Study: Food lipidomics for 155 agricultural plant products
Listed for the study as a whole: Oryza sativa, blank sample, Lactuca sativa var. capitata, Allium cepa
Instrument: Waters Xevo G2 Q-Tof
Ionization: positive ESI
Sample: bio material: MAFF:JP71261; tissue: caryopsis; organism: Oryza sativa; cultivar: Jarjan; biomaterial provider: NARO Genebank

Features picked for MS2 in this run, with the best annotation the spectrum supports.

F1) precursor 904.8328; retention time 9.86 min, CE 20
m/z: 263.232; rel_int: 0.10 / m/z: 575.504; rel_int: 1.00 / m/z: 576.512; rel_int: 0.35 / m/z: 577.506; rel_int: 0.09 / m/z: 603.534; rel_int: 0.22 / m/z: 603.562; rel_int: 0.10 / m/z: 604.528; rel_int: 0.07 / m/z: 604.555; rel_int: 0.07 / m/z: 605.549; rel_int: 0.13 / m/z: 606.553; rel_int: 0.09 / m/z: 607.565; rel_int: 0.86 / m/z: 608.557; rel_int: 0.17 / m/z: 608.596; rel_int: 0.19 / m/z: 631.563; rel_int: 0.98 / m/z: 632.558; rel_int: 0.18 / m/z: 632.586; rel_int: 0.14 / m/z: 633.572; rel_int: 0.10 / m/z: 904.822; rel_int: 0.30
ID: Lipid: TG 54:2 (C57H106O6, [M+NH4]+).
Fragment ions: m/z 904.822 precursor | m/z 632.586 C37H78NO6+ | m/z 632.558 C40H74NO4+ | m/z 631.563 C41H75O4+ | m/z 608.596 C39H78NO3+ | m/z 608.557 C38H74NO4+ | m/z 607.565 C39H75O4+ | m/z 605.549 C39H73O4+ | m/z 604.555 C35H74NO6+ | m/z 604.528 C38H70NO4+ | m/z 603.562 C39H73NO3+• | m/z 603.534 C39H71O4+ | m/z 576.512 C37H68O4+• | m/z 575.504 C37H67O4+

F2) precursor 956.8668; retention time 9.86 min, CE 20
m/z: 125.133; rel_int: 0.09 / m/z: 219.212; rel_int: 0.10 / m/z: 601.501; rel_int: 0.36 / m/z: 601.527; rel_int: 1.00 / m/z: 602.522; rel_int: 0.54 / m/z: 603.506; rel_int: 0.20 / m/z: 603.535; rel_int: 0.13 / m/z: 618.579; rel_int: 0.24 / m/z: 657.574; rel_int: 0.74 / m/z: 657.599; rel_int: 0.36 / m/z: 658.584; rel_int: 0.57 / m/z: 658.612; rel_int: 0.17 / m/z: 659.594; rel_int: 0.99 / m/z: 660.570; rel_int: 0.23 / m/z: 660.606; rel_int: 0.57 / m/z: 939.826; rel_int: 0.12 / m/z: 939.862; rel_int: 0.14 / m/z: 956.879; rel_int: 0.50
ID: The ion is C61H114NO6+. Class: Glycerolipids. Confidence 1.00.
Fragment ions: m/z 939.862 C61H113NO5+• | m/z 660.606 C43H80O4+• | m/z 660.570 C42H76O5+• | m/z 659.594 C43H79O4+ | m/z 658.612 C43H80NO3+ | m/z 657.599 C40H81O6+ | m/z 657.574 C42H75NO4+• | m/z 618.579 C40H76NO3+ | m/z 603.535 C39H71O4+ | m/z 219.212 C16H27+ | m/z 125.133 C9H17+

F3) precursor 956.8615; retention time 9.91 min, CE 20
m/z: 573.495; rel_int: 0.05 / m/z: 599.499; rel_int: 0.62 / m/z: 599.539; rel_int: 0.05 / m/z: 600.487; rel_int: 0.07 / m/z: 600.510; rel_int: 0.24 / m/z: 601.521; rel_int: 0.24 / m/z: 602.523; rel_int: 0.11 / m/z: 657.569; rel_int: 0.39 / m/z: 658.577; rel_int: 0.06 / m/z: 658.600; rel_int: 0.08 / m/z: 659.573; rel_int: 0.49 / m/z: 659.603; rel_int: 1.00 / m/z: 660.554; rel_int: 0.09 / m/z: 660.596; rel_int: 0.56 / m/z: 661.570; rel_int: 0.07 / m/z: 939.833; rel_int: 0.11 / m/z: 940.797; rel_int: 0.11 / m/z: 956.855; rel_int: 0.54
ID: Precursor ion composition C61H114NO6+; no structure assigned.
Fragment ions: m/z 956.855 precursor | m/z 939.833 C61H111O6+ loss of NH3 | m/z 660.596 C42H78NO4+ | m/z 660.554 C41H74NO5+ | m/z 658.600 C39H80NO6+ | m/z 658.577 C42H76NO4+ | m/z 657.569 C42H75NO4+• | m/z 601.521 C39H69O4+ | m/z 600.510 C39H68O4+• | m/z 599.539 C40H71O3+ | m/z 599.499 C39H67O4+
